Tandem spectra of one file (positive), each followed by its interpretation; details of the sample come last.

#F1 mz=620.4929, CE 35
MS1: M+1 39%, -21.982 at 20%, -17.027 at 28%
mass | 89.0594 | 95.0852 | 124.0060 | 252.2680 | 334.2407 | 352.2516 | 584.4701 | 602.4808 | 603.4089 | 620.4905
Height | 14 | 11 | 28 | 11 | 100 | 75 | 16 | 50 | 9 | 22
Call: Ion C34H70NO6S+, likely [M+H]+ of C34H69NO6S; structure open. Likely class: Fatty Acyls. Retention 252 s.
Peak formulas, by exact mass: 95.0852 = C7H11+; 124.0060 = C2H6NO3S+; 252.2680 = C17H34N+; 334.2407 = C17H36NO3S+; 352.2516 = C17H38NO4S+; 584.4701 = C34H66NO4S+ (2 H2O lost); 602.4808 = C34H68NO5S+ (H2O lost); 620.4905 = C34H70NO6S+ precursor
Ranked candidates for C34H69NO6S [M+H]+: Sulfobacin A, CC(C)CCCCCCCCCCCC(O)CC(=O)NC(CS(=O)(=O)O)C(O)CCCCCCCCCCCC(C)C (0.30); CCCCCCCCCCCCCCCC(O)C(=O)NC(CS(=O)(=O)O)C(O)CCCCCCCCCCCCCC (0.16); none of these (0.54)

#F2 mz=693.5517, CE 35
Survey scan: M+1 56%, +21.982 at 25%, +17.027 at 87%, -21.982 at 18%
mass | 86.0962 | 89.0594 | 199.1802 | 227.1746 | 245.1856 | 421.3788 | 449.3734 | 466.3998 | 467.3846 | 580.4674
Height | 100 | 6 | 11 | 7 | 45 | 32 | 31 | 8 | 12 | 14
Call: Ion C39H73N4O6+, likely [M+H]+ of C39H72N4O6; structure open. Likely class: Peptidomimetics. Retention 255 s.
Peak formulas, by exact mass: 86.0962 = C5H12N+; 199.1802 = C11H23N2O+; 227.1746 = C12H23N2O2+; 245.1856 = C12H25N2O3+; 421.3788 = C26H49N2O2+; 449.3734 = C27H49N2O3+; 466.3998 = C27H52N3O3+; 467.3846 = C27H51N2O4+; 580.4674 = C33H62N3O5+

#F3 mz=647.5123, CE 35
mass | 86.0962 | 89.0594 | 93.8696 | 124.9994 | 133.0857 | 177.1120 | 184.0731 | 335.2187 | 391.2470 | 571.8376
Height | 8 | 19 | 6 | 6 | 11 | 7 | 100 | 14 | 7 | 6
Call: Lipid: SM 30:1;O2 (C35H71N2O6P, [M+H]+). Retention 255 s.
Peak formulas, by exact mass: 86.0962 = C5H12N+; 124.9994 = C2H6O4P+; 184.0731 = C5H15NO4P+

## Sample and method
Mass spectrometer: Obitrap ID-X Tribrid
Sample metadata: run type: pooled QC; method: reversed-phase C18, positive ESI, lipidomics; material: Bone
Project: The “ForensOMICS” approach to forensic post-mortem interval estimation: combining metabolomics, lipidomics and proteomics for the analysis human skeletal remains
